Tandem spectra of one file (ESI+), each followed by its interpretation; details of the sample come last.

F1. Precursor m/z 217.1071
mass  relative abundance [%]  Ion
217.1072  56  C10H17O5+ precursor
202.9406  5
199.0968  6  C10H15O4+
188.9249  11
173.0812  28  C8H13O4+
155.0705  100  C8H11O3+
129.0548  7  C6H9O3+
127.0755  4
111.0443  26  C6H7O2+
101.0600  6  C5H9O2+
89.0233  4
87.0443  3
85.0651  5  C5H9O+
83.0858  6  C6H11+
83.0493  7  C5H7O+
55.0545  5  C4H7+
Call: Ion formula C10H17O5+; adduct and structure open. Elutes at 432 s.

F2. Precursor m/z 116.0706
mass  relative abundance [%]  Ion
116.0708  80  C5H10NO2+ precursor
99.0444  11  C5H7O2+
98.0968  8
98.0604  9  C5H8NO+
95.9702  4
88.0758  100  C4H10NO+
88.0394  20
84.0446  85  C4H6NO+
74.0966  5
74.0602  13  C3H8NO+
71.0493  39  C4H7O+
70.0653  48  C4H8N+
69.0702  5
60.0447  9  C2H6NO+
59.9905  6
56.0498  54  C3H6N+
55.0546  5  C4H7+
55.0182  4  C3H3O+
Call: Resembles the [M+H-H2O]+ spectrum of 5-aminolevulinic acid (NCC(=O)CCC(=O)O, m/z 114.0550); the precursor differs by +H2. That gives C5H10NO2+. The formula is firmer than the structure. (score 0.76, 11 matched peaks). Elutes at 252 s.

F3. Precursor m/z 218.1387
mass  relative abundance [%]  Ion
218.1389  100  C10H20NO4+ precursor
200.1285  18  C10H18NO3+
200.0708  20
182.1179  3  C10H16NO2+
174.0843  3
156.0738  8
143.0705  28  C7H11O3+
132.1021  62  C6H14NO2+
114.0915  70  C6H12NO+
96.0809  13  C6H10N+
88.0759  14  C4H10NO+
72.0809  2
70.0653  9  C4H8N+
69.0337  17  C4H5O+
56.0498  7  C3H6N+
Call: Ion formula C10H20NO4+; adduct and structure open. Elutes at 407 s.

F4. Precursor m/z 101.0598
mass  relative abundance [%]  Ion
96.8975  6
92.9378  6
84.0889  6
83.0685  6
83.0492  23  C5H7O+
75.0441  9  C3H7O2+
73.0649  7  C4H9O+
70.0371  17
69.0336  10  C4H5O+
59.0494  98  C3H7O+
58.0290  22
57.0337  22  C3H5O+
56.0499  6
55.0545  100  C4H7+
53.9980  6
50.9752  5
Call: Ion C5H9O2+, likely [M+H]+ of C5H8O2; structure open. Elutes at 321 s.
Chance of each structure for C5H8O2 [M+H]+: 5-valerolactone, O=C1CCCCO1: 13%; Gamma-Valerolactone, CC1CCC(=O)O1: 7%; Glutaraldehyde, O=CCCCC=O: 5%; Acetylacetone, CC(=O)CC(C)=O: 4%; not listed: 71%

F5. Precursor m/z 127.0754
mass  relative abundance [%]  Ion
127.0756  44  C7H11O2+ precursor
127.0728  45
113.0191  19
109.0650  44  C7H9O+
109.0285  24
95.0493  10  C6H7O+
85.0651  49  C5H9O+
85.0287  52  C4H5O2+
83.0492  16  C5H7O+
81.0701  100  C6H9+
81.0337  10  C5H5O+
79.0544  19  C6H7+
71.0493  43  C4H7O+
69.0700  9  C5H9+
67.0544  24  C5H7+
57.0702  39  C4H9+
57.0338  17  C3H5O+
55.0545  14  C4H7+
Call: Ion formula C7H11O2+; adduct and structure open. Elutes at 410 s.

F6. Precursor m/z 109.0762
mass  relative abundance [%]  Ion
109.0763  100  C6H9N2+ precursor
107.0857  2
107.0495  1
95.0494  1
94.0415  4
91.0544  2
90.9478  2
81.0701  18
81.0449  4  C4H5N2+
81.0337  1
79.0544  5
72.9373  3
69.0702  1
69.0449  1
68.0496  2  C4H6N+
67.0544  37  C5H7+
55.0546  2  C4H7+
53.0389  1
Call: Ion C6H9N2+, likely [M+H]+ of C6H8N2; structure open. Likely class: Diazines. Elutes at 189 s.
Chance of each structure for C6H8N2 [M+H]+: 2,5-dimethylpyrazine, Cc1cnc(C)cn1: 35%; 2,6-dimethylpyrazine, Cc1cncc(C)n1: 15%; 2,3-dimethylpyrazine, Cc1nccnc1C: 7%; not listed: 43%

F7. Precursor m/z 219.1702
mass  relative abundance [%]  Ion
219.1706  78  C10H23N2O3+ precursor
201.1598  4  C10H21N2O2+
186.8877  3
144.1021  8  C7H14NO2+
132.1021  39  C6H14NO2+
114.0915  56  C6H12NO+
88.0758  100  C4H10NO+
76.0758  19  C3H10NO+
70.0653  9  C4H8N+
58.0654  8  C3H8N+
Call: Ion formula C10H23N2O3+; adduct and structure open. Likely class: Carboxylic acids and derivatives. Elutes at 155 s.

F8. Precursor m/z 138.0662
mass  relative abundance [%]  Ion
138.0670  11  C6H8N3O+ precursor
124.0397  5
111.0555  100  C5H7N2O+
110.0966  4
110.0602  7
96.0891  4
96.0444  4
69.0449  6  C3H5N2+
Call: Ion formula C6H8N3O+; adduct and structure open. Elutes at 299 s.

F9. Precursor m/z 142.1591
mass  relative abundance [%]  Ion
142.1593  100  C9H20N+ precursor
125.0599  1
124.0759  2
97.1014  2  C7H13+
96.0809  1
85.0762  12
83.0856  2  C6H11+
81.0700  1
72.0809  1
69.0701  1
60.0445  1
58.0654  26  C3H8N+
55.0546  3  C4H7+
Call: Ion formula C9H20N+; adduct and structure open. Elutes at 417 s.

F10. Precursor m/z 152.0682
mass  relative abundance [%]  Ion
152.0683  100  C6H11NNaO2+ precursor
150.0728  1
150.0363  1
135.0417  1
132.0621  7
132.0257  7
124.0370  20  C4H7NNaO2+
112.0557  1
104.0307  1
102.0351  2
96.0057  1
82.0288  1  C4H4NO+
68.9948  3  CH2NaO2+
57.0337  14  C3H5O+
Call: Ion formula C6H11NNaO2+; adduct and structure open. This ion alone may not settle the call. Elutes at 252 s.

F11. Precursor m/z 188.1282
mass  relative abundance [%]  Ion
188.1284  85  C9H18NO3+ precursor
173.9921  5
173.0839  3
170.1178  8  C9H16NO2+
145.9969  4
143.0705  18  C7H11O3+
102.0915  100  C5H12NO+
84.0809  51  C5H10N+
69.0336  12  C4H5O+
58.0654  22  C3H8N+
Call: Ion C9H18NO3+, likely [M+H]+ of C9H17NO3; structure open. Elutes at 275 s.

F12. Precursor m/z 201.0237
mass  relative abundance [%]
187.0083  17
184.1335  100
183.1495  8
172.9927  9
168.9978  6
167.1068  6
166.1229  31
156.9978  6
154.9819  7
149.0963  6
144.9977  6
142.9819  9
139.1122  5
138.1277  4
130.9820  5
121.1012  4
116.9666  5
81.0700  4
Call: No confident match or formula. Elutes at 429 s.

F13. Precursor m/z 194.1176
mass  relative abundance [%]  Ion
194.1179  42  C11H16NO2+ precursor
102.0552  15  C4H8NO2+
91.0544  100  C7H7+
Call: Ion formula C11H16NO2+; adduct and structure open. Elutes at 419 s.

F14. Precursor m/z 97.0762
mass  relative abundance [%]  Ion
97.0761  38  C5H9N2+ precursor
70.0652  100  C4H8N+
54.0341  4  C3H4N+
Call: Ion C5H9N2+, likely [M+H]+ of C5H8N2; structure open. Elutes at 337 s.
Chance of each structure for C5H8N2 [M+H]+: pyrrolidine-2-carbonitrile, N#CC1CCCN1: 30%; not listed: 70%

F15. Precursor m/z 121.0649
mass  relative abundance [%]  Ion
121.0649  100  C8H9O+ precursor
111.0234  9
106.9638  10
106.0653  3
105.0700  13
105.0450  9
104.9483  13
103.0544  21  C8H7+
97.0078  7
95.0493  22  C6H7O+
93.0701  58  C7H9+
91.0544  23  C7H7+
84.9599  5
81.0006  26
79.0544  12  C6H7+
65.0388  6  C5H5+
62.9901  6
53.0389  3  C4H5+
Call: Ion formula C8H9O+; adduct and structure open. Elutes at 302 s.

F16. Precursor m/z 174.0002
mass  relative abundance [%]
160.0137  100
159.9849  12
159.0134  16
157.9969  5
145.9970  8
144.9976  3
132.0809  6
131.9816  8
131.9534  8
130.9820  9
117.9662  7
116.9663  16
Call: Unassigned. Elutes at 347 s.

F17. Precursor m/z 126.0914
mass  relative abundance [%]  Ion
126.0916  100  C7H12NO+ precursor
108.0810  2
108.0446  3
98.0603  33  C5H8NO+
70.0652  2
69.0337  62  C4H5O+
68.9949  2
58.0290  4  C2H4NO+
55.0545  3  C4H7+
Call: Ion formula C7H12NO+; adduct and structure open. May be an in-source fragment. Elutes at 184 s.

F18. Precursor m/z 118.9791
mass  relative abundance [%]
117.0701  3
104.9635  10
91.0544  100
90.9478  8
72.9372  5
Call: No annotation. Elutes at 347 s.

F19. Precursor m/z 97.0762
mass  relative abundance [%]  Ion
97.0762  44  C5H9N2+ precursor
70.0653  100  C4H8N+
54.0341  5  C3H4N+
Call: Ion C5H9N2+, likely [M+H]+ of C5H8N2; structure open. Elutes at 304 s.
Chance of each structure for C5H8N2 [M+H]+: pyrrolidine-2-carbonitrile, N#CC1CCCN1: 30%; not listed: 70%

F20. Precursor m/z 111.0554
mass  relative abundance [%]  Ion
111.0555  100  C5H7N2O+ precursor
93.0700  4
85.0398  3
84.0446  6  C4H6NO+
83.0605  76  C4H7N2+
69.0449  95  C3H5N2+
68.0496  9  C4H6N+
56.0498  14  C3H6N+
55.0545  7  C4H7+
Call: Ion formula C5H7N2O+; adduct and structure open. Elutes at 299 s.

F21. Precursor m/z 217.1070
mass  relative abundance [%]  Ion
217.1071  60  C10H17O5+ precursor
202.9405  4
199.0968  5  C10H15O4+
188.9249  9
173.0811  25  C8H13O4+
155.0705  100  C8H11O3+
129.0549  9  C6H9O3+
127.0756  4  C7H11O2+
111.0442  26  C6H7O2+
101.0599  5  C5H9O2+
89.0600  4
89.0235  4  C3H5O3+
85.0649  6  C5H9O+
83.0856  5  C6H11+
83.0493  7  C5H7O+
55.0545  3
Call: Ion formula C10H17O5+; adduct and structure open. Elutes at 313 s.

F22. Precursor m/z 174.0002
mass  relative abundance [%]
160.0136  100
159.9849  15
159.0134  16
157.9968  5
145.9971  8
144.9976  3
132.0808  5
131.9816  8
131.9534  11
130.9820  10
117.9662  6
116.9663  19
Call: No annotation. Elutes at 369 s.

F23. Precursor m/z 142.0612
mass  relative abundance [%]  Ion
142.0613  100  C5H8N3O2+ precursor
112.0633  13
96.0684  12
95.0605  3
86.0967  2
81.0449  2  C4H5N2+
74.0966  3
69.0700  2
58.0654  2
56.0498  23  C3H6N+
55.0544  1
55.0420  1
Call: dimetridazole, C5H7N3O2, [M+H]+, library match (level 2). SMILES Cc1ncc([N+](=O)[O-])n1C. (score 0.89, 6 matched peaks). Elutes at 460 s.

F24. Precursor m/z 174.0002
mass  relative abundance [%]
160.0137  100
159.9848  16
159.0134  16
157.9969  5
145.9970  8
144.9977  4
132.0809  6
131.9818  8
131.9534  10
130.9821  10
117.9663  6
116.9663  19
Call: Unassigned. Elutes at 359 s.

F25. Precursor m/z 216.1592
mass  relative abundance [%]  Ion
216.1598  71  C11H22NO3+ precursor
143.0705  51  C7H11O3+
130.1229  100  C7H16NO+
112.1123  14  C7H14N+
87.0442  6  C4H7O2+
86.0966  66  C5H12N+
69.0336  16  C4H5O+
Call: Ion C11H22NO3+, likely [M+H]+ of C11H21NO3; structure open. Elutes at 374 s.
Chance of each structure for C11H21NO3 [M+H]+: [3-(butylamino)-2-hydroxypropyl] 2-methylprop-2-enoate, C=C(C)C(=O)OCC(O)CNCCCC: 9%; [3-(diethylamino)-2-hydroxypropyl] 2-methylprop-2-enoate, C=C(C)C(=O)OCC(O)CN(CC)CC: 4%; not listed: 87%

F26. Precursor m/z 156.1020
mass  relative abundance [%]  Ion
156.1021  100  C8H14NO2+ precursor
139.1118  7
139.0755  44  C8H11O2+
138.0915  40  C8H12NO+
138.0552  10
128.0708  6  C6H10NO2+
121.0649  11  C8H9O+
111.0806  17  C7H11O+
110.0966  6  C7H12N+
110.0715  10
110.0602  24  C6H8NO+
109.9670  7
97.0651  30  C6H9O+
95.0856  9  C7H11+
95.0492  11  C6H7O+
93.0701  16  C7H9+
69.0699  7  C5H9+
58.0654  11  C3H8N+
Call: Ion formula C8H14NO2+; adduct and structure open. Elutes at 448 s.

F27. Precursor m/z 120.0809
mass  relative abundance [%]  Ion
120.0810  100  C8H10N+ precursor
104.9635  1
103.0544  19  C8H7+
102.0914  1
93.0701  7  C7H9+
92.0578  6
92.0496  7  C6H6N+
91.0545  4  C7H7+
90.9480  1
74.0601  2
72.9372  1
65.0387  4  C5H5+
55.9347  3
Call: Ion formula C8H10N+; adduct and structure open. Likely class: Organonitrogen compounds. May be an in-source fragment. Elutes at 376 s.

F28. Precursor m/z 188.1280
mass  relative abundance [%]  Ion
188.1283  41  C9H18NO3+ precursor
173.9931  14
173.0839  5
145.9971  9
144.9975  3
143.0705  39  C7H11O3+
128.0708  6  C6H10NO2+
116.9662  4
102.0915  100  C5H12NO+
87.0441  3
84.9598  4
84.0810  10  C5H10N+
69.0336  12  C4H5O+
58.0654  53  C3H8N+
57.0337  4
Call: Ion C9H18NO3+, likely [M+H]+ of C9H17NO3; structure open. Elutes at 209 s.

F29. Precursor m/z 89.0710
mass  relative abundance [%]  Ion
89.0711  13  C3H9N2O+ precursor
72.0445  100  C3H6NO+
61.0811  4
Call: Ion formula C3H9N2O+; adduct and structure open. May be an in-source fragment. Elutes at 170 s.

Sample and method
Mass spectrometer: Q Exactive HF
Sample: setting: river, Luxembourg monitoring; material: river surface water; extract: solid-phase extraction (HLB disk), acetonitrile/water 10:90; method: LC-HRMS Q Exactive HF, positive mode
Dataset: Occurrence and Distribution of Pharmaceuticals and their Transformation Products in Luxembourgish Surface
